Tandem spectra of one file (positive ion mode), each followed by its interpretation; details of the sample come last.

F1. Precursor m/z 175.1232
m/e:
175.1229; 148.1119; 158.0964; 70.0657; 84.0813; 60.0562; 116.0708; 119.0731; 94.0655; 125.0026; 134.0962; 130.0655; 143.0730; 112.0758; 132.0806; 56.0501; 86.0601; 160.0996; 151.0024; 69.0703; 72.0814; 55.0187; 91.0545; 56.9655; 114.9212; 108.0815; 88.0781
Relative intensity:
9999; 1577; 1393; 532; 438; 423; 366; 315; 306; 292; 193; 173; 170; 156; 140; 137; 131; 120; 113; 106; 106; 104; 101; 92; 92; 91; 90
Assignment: The ion is C11H15N2+. Estimated probability 0.97. Retention time: 40 s.
Annotated peaks: 56.0501 = C3H6N+; 69.0703 = C5H9+; 70.0657 = C4H8N+; 72.0814 = C4H10N+; 84.0813 = C5H10N+ (C6H5N lost); 91.0545 = C7H7+ (C4H8N2 lost); 94.0655 = C6H8N+ (C5H7N lost); 108.0815 = C7H10N+ (C4H5N lost); 119.0731 = C8H9N+•; 130.0655 = C9H8N+ (C2H7N lost); 132.0806 = C9H10N+ (C2H5N lost); 134.0962 = C9H12N+ (C2H3N lost); 143.0730 = C10H9N+•; 148.1119 = C10H14N+ (HCN lost); 158.0964 = C11H12N+ (NH3 lost); 175.1229 = C11H15N2+ (precursor)

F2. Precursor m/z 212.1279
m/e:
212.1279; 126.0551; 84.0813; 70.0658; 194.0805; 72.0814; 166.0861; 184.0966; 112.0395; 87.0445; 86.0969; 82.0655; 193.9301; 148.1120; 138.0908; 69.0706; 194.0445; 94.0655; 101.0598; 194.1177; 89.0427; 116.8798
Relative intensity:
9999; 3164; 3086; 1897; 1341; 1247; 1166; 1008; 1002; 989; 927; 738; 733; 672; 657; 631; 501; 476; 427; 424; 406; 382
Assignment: Ion formula probably C11H18NO3+. Estimated probability 0.53. Retention time: 41 s.
Annotated peaks: 69.0706 = C5H9+; 70.0658 = C4H8N+; 72.0814 = C4H10N+; 82.0655 = C5H8N+; 84.0813 = C5H10N+; 86.0969 = C5H12N+; 87.0445 = C4H7O2+; 94.0655 = C6H8N+; 101.0598 = C5H9O2+; 112.0395 = C5H6NO2+; 126.0551 = C6H8NO2+ (C5H10O lost); 138.0908 = C8H12NO+ (C3H6O2 lost); 148.1120 = C10H14N+ (CH2O2 + H2O lost); 166.0861 = C9H12NO2+ (C2H6O lost); 184.0966 = C9H14NO3+ (C2H4 lost); 194.1177 = C11H16NO2+ (H2O lost); 212.1279 = C11H18NO3+ (precursor)

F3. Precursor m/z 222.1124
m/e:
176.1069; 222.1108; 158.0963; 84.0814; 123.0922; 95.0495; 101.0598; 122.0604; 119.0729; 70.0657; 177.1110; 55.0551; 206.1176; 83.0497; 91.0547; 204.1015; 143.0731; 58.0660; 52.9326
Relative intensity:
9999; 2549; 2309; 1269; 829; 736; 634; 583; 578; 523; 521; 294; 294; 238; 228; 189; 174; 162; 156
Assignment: C12H16NO3+; most likely C12H15NO3 as [M+H]+. No structure assigned. Class: Carboxylic acids and derivatives. Estimated probability 0.98. Retention time: 41 s.
Annotated peaks: 70.0657 = C4H8N+; 84.0814 = C5H10N+; 95.0495 = C6H7O+; 101.0598 = C5H9O2+; 122.0604 = C7H8NO+; 158.0963 = C11H12N+ (CH2O2 + H2O lost); 176.1069 = C11H14NO+ (CH2O2 lost); 222.1108 = C12H16NO3+ (precursor)

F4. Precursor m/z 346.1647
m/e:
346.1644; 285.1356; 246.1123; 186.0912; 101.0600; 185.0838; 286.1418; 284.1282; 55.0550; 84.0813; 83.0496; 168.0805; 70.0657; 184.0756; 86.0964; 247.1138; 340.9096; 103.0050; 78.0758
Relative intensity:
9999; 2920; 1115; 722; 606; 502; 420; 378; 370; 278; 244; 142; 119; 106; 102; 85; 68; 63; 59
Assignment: Precursor ion composition C19H24NO5+; no structure assigned. Retention time: 46 s.
Annotated peaks: 55.0550 = C4H7+; 70.0657 = C4H8N+; 83.0496 = C5H7O+; 84.0813 = C5H10N+; 101.0600 = C5H9O2+; 168.0805 = C12H10N+; 185.0838 = C12H11NO+•; 186.0912 = C12H12NO+; 246.1123 = C14H16NO3+; 284.1282 = C17H18NO3+ (C2H6O2 lost); 285.1356 = C17H19NO3+•; 346.1644 = C19H24NO5+ (precursor)

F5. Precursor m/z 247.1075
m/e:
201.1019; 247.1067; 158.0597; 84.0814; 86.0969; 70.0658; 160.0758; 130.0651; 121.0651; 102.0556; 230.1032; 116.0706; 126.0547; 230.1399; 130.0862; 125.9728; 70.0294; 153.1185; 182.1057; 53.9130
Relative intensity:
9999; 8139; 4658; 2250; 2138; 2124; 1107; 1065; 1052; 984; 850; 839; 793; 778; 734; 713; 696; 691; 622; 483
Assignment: Ion formula probably C13H15N2O3+. Estimated probability 0.76. Retention time: 50 s.
Annotated peaks: 70.0294 = C3H4NO+; 70.0658 = C4H8N+; 84.0814 = C5H10N+; 102.0556 = C4H8NO2+; 116.0706 = C5H10NO2+; 121.0651 = C8H9O+; 126.0547 = C6H8NO2+; 130.0651 = C9H8N+; 158.0597 = C10H8NO+ (C3H7NO2 lost); 160.0758 = C10H10NO+ (C3H5NO2 lost); 201.1019 = C12H13N2O+ (CH2O2 lost); 247.1067 = C13H15N2O3+ (precursor)

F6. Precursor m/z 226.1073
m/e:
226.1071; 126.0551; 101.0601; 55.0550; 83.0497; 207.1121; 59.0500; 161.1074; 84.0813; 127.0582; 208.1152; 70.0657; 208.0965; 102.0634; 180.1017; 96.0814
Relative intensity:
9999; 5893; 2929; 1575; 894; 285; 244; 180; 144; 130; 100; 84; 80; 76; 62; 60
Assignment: The ion is C11H16NO4+. Estimated probability 1.00. Retention time: 52 s.
Annotated peaks: 55.0550 = C4H7+; 59.0500 = C3H7O+; 83.0497 = C5H7O+; 101.0601 = C5H9O2+; 126.0551 = C6H8NO2+; 226.1071 = C11H16NO4+ (precursor)

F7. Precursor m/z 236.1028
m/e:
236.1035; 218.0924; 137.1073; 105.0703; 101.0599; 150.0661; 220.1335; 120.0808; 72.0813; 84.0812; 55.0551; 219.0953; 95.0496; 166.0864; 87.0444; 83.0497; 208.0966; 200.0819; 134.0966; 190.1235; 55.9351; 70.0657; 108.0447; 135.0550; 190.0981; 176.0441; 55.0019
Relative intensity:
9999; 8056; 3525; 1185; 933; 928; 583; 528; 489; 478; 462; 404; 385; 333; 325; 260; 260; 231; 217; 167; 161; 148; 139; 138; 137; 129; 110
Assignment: C11H14N3O3+; most likely C11H13N3O3 as [M+H]+. No structure assigned. Estimated probability 0.83. Retention time: 52 s.
Candidates for C11H13N3O3 [M+H]+, with the chance of each: 4-[(2-oxo-1,3-dihydrobenzimidazol-5-yl)amino]butanoic acid, O=C(O)CCCNc1ccc2[nH]c(=O)[nH]c2c1: 37%; none of these: 63%
Annotated peaks: 55.0551 = C4H7+; 72.0813 = C4H10N+; 84.0812 = C5H10N+; 87.0444 = C4H7O2+; 95.0496 = C6H7O+; 101.0599 = C5H9O2+; 105.0703 = C8H9+; 120.0808 = C8H10N+; 137.1073 = C8H13N2+ (C3HNO3 lost); 150.0661 = C7H8N3O+ (C4H6O2 lost); 166.0864 = C9H12NO2+ (C2H2N2O lost); 218.0924 = C11H12N3O2+ (H2O lost); 236.1035 = C11H14N3O3+ (precursor)

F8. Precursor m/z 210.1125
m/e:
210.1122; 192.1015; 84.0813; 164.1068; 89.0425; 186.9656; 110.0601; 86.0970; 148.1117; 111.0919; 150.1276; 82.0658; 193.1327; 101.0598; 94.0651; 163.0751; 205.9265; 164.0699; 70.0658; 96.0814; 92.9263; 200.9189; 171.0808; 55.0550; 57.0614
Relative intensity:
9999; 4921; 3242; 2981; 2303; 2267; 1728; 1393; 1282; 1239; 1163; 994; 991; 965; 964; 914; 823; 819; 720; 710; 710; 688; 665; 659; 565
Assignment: The ion is C11H16NO3+. Estimated probability 0.94. Retention time: 54 s.
Annotated peaks: 55.0550 = C4H7+; 70.0658 = C4H8N+; 82.0658 = C5H8N+; 84.0813 = C5H10N+; 86.0970 = C5H12N+; 94.0651 = C6H8N+; 96.0814 = C6H10N+; 101.0598 = C5H9O2+; 110.0601 = C6H8NO+; 148.1117 = C10H14N+ (CH2O3 lost); 163.0751 = C10H11O2+ (CH5NO lost); 164.0699 = C9H10NO2+ (C2H6O lost); 164.1068 = C10H14NO+ (CH2O2 lost); 192.1015 = C11H14NO2+ (H2O lost); 210.1122 = C11H16NO3+ (precursor)

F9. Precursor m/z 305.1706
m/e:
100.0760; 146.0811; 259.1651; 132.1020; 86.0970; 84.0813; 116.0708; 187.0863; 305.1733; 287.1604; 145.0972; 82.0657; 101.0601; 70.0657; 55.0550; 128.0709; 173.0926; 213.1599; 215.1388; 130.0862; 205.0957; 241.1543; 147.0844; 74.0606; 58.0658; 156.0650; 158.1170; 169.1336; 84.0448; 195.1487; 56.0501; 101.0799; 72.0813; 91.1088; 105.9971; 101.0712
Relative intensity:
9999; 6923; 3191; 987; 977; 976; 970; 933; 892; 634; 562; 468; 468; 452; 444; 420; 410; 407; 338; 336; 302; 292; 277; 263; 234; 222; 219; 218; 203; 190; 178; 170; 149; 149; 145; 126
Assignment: C13H25N2O6+; most likely C13H24N2O6 as [M+H]+. No structure assigned. Class: Carboxylic acids and derivatives. Estimated probability 0.99. Retention time: 54 s.
Candidates for C13H24N2O6 [M+H]+, with the chance of each: CCC(C)C(NC(=O)C(NC(C)C(=O)O)C(C)O)C(=O)O (in silico): 5%; CCC(C)C(NC(=O)C(C)NC(C(=O)O)C(C)O)C(=O)O (in silico): 5%; none of these: 90%
Annotated peaks: 55.0550 = C4H7+; 70.0657 = C4H8N+; 82.0657 = C5H8N+; 84.0813 = C5H10N+; 86.0970 = C5H12N+; 100.0760 = C5H10NO+; 101.0601 = C5H9O2+; 116.0708 = C5H10NO2+; 128.0709 = C6H10NO2+; 132.1020 = C6H14NO2+; 145.0972 = C6H13N2O2+; 146.0811 = C6H12NO3+; 173.0926 = C7H13N2O3+; 187.0863 = C11H11N2O+; 213.1599 = C11H21N2O2+ (C2H4O4 lost); 259.1651 = C12H23N2O4+ (CH2O2 lost); 287.1604 = C13H23N2O5+ (H2O lost); 305.1733 = C13H25N2O6+ (precursor)

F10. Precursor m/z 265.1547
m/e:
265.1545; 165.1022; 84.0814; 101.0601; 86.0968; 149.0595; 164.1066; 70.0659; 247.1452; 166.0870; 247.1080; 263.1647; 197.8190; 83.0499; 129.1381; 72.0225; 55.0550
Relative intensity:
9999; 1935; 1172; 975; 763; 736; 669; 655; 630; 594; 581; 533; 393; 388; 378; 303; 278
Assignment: The ion is C14H21N2O3+. Estimated probability 0.99. Retention time: 55 s.
Annotated peaks: 55.0550 = C4H7+; 70.0659 = C4H8N+; 83.0499 = C5H7O+; 84.0814 = C5H10N+; 86.0968 = C5H12N+; 101.0601 = C5H9O2+; 129.1381 = C7H17N2+; 149.0595 = C9H9O2+; 164.1066 = C10H14NO+; 165.1022 = C9H13N2O+; 166.0870 = C9H12NO2+ (C5H9NO lost); 247.1452 = C14H19N2O2+ (H2O lost); 265.1545 = C14H21N2O3+ (precursor)

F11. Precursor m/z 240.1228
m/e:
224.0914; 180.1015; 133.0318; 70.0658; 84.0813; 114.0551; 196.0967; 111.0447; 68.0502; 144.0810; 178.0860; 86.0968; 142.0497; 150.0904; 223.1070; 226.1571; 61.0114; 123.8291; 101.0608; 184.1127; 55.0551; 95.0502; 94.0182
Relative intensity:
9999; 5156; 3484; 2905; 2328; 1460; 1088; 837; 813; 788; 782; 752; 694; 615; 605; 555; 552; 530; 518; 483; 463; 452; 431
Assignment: The ion is C12H18NO4+. Estimated probability 0.92. Retention time: 56 s.
Annotated peaks: 55.0551 = C4H7+; 68.0502 = C4H6N+; 70.0658 = C4H8N+; 84.0813 = C5H10N+; 86.0968 = C5H12N+; 95.0502 = C6H7O+; 101.0608 = C5H9O2+; 111.0447 = C6H7O2+; 114.0551 = C5H8NO2+; 142.0497 = C6H8NO3+ (C6H10O lost); 144.0810 = C10H10N+ (C2H8O4 lost); 178.0860 = C10H12NO2+ (C2H6O2 lost); 180.1015 = C10H14NO2+ (C2H4O2 lost); 196.0967 = C10H14NO3+ (C2H4O lost); 224.0914 = C11H14NO4+ (CH4 lost)

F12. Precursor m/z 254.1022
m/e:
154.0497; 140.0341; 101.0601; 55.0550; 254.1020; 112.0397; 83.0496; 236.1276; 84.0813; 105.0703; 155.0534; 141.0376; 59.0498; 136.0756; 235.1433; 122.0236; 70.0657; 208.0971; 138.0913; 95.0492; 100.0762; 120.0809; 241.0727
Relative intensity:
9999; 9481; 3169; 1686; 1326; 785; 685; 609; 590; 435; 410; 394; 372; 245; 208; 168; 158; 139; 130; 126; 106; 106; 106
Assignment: The ion is C12H16NO5+. Class: Pyridines and derivatives. Estimated probability 0.99. Retention time: 56 s.
Annotated peaks: 55.0550 = C4H7+; 83.0496 = C5H7O+; 84.0813 = C5H10N+; 101.0601 = C5H9O2+; 105.0703 = C8H9+; 112.0397 = C5H6NO2+; 140.0341 = C6H6NO3+; 154.0497 = C7H8NO3+; 254.1020 = C12H16NO5+ (precursor)

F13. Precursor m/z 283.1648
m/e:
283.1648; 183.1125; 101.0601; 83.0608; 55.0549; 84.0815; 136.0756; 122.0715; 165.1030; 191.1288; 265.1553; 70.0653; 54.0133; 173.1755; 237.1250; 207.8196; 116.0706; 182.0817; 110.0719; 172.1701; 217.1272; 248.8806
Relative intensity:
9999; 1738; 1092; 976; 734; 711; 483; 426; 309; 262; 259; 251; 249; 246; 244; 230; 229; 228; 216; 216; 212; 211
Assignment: The ion is C14H23N2O4+. This ion alone may not settle the call. Estimated probability 0.93. Retention time: 60 s.
Annotated peaks: 55.0549 = C4H7+; 70.0653 = C4H8N+; 83.0608 = C4H7N2+; 84.0815 = C5H10N+; 101.0601 = C5H9O2+; 116.0706 = C5H10NO2+; 136.0756 = C8H10NO+; 165.1030 = C9H13N2O+; 182.0817 = C9H12NO3+; 183.1125 = C9H15N2O2+; 191.1288 = C9H19O4+ (C5H4N2 lost); 265.1553 = C14H21N2O3+ (H2O lost); 283.1648 = C14H23N2O4+ (precursor)

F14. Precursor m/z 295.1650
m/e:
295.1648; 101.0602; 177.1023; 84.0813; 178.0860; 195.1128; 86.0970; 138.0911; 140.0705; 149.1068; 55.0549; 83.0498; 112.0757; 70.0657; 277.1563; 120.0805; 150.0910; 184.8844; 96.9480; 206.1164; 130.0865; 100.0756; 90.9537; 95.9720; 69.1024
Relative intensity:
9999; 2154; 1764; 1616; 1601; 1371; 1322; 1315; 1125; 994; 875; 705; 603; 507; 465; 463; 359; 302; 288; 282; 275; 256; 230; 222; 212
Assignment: The ion is C15H23N2O4+. Estimated probability 0.95. Retention time: 60 s.
Annotated peaks: 55.0549 = C4H7+; 70.0657 = C4H8N+; 83.0498 = C5H7O+; 84.0813 = C5H10N+; 86.0970 = C5H12N+; 100.0756 = C5H10NO+; 101.0602 = C5H9O2+; 112.0757 = C6H10NO+; 120.0805 = C8H10N+; 130.0865 = C6H12NO2+; 138.0911 = C8H12NO+; 140.0705 = C7H10NO2+; 149.1068 = C9H13N2+; 150.0910 = C9H12NO+; 177.1023 = C10H13N2O+; 178.0860 = C10H12NO2+; 195.1128 = C10H15N2O2+; 277.1563 = C15H21N2O3+ (H2O lost); 295.1648 = C15H23N2O4+ (precursor)

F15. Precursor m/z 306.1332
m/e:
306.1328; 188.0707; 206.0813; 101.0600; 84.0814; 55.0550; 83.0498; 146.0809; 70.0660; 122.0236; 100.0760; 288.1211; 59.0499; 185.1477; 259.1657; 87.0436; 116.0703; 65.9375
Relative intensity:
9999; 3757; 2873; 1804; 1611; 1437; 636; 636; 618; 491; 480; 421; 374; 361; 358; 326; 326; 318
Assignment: Ion formula probably C16H20NO5+. Estimated probability 0.70. Retention time: 71 s.
Annotated peaks: 55.0550 = C4H7+; 59.0499 = C3H7O+; 70.0660 = C4H8N+; 83.0498 = C5H7O+; 84.0814 = C5H10N+; 87.0436 = C4H7O2+; 100.0760 = C5H10NO+; 101.0600 = C5H9O2+; 116.0703 = C5H10NO2+; 122.0236 = C6H4NO2+; 146.0809 = C6H12NO3+; 188.0707 = C11H10NO2+; 206.0813 = C11H12NO3+; 306.1328 = C16H20NO5+ (precursor)

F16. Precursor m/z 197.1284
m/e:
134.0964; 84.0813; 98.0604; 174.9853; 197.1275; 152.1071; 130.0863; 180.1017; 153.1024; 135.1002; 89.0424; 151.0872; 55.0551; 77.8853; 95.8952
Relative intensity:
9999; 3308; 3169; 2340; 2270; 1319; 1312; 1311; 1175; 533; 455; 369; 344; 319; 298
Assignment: The ion is C10H17N2O2+. Class: Carboxylic acids and derivatives. Estimated probability 1.00. Retention time: 77 s.
Annotated peaks: 84.0813 = C5H10N+; 98.0604 = C5H8NO+ (C5H9NO lost); 130.0863 = C6H12NO2+ (C4H5N lost); 134.0964 = C9H12N+ (CH5NO2 lost); 152.1071 = C9H14NO+ (CH3NO lost); 153.1024 = C8H13N2O+ (C2H4O lost); 180.1017 = C10H14NO2+ (NH3 lost); 197.1275 = C10H17N2O2+ (precursor)

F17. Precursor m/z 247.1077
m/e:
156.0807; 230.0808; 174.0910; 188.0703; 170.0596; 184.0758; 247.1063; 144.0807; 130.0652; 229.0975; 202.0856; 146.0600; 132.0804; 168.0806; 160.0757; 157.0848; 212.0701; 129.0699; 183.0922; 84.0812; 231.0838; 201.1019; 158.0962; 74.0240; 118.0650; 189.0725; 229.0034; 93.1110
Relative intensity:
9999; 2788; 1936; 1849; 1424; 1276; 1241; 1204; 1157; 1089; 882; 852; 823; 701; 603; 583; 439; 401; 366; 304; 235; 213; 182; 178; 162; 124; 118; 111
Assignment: C13H15N2O3+; most likely C13H14N2O3 as [M+H]+. No structure assigned. Estimated probability 0.95. Retention time: 80 s.
Candidates for C13H14N2O3 [M+H]+, with the chance of each: O=C(O)C1Cc2c([nH]c3ccccc23)C(CO)N1: 43%; 2-amino-5-(1H-indol-3-yl)-4-oxopentanoic acid, NC(CC(=O)Cc1c[nH]c2ccccc12)C(=O)O: 4%; none of these: 53%
Annotated peaks: 129.0699 = C10H9+; 130.0652 = C9H8N+; 132.0804 = C9H10N+; 144.0807 = C10H10N+; 146.0600 = C9H8NO+; 156.0807 = C11H10N+ (C2H5NO3 lost); 160.0757 = C10H10NO+ (C3H5NO2 lost); 168.0806 = C12H10N+ (CH5NO3 lost); 170.0596 = C11H8NO+ (C2H7NO2 lost); 174.0910 = C11H12NO+ (C2H3NO2 lost); 184.0758 = C12H10NO+ (CH5NO2 lost); 188.0703 = C11H10NO2+ (C2H5NO lost); 202.0856 = C12H12NO2+ (CH3NO lost); 212.0701 = C13H10NO2+ (H2O + NH3 lost); 229.0975 = C13H13N2O2+ (H2O lost); 230.0808 = C13H12NO3+ (NH3 lost); 247.1063 = C13H15N2O3+ (precursor)

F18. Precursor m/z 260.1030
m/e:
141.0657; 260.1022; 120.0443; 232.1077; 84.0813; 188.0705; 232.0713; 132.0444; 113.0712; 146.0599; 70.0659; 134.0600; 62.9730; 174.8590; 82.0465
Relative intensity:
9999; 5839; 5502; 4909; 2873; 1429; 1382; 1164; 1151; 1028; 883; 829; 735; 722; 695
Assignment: Formula only (level 4): C13H13N3O3, [M+H]+. Retention time: 82 s.
Annotated peaks: 70.0659 = C4H8N+; 84.0813 = C5H10N+; 113.0712 = C5H9N2O+; 120.0443 = C7H6NO+; 132.0444 = C8H6NO+; 134.0600 = C8H8NO+; 141.0657 = C6H9N2O2+; 146.0599 = C9H8NO+; 188.0705 = C11H10NO2+ (C2H4N2O lost); 232.0713 = C11H10N3O3+ (C2H4 lost); 232.1077 = C12H14N3O2+ (CO lost); 260.1022 = C13H14N3O3+ (precursor)

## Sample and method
Species: Rattus norvegicus
MS platform: Q Exactive
Strain: Sprague Dawley
Time: time point 1
Treatment: control diet
Method: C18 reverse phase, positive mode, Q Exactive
Extract: methanol-water methanol-water (1:1)
Latitude and longitude as deposited: 42.06 N, 87.67 W
Material: feces
Study: ONR Primary - Stool and Plasma
Repository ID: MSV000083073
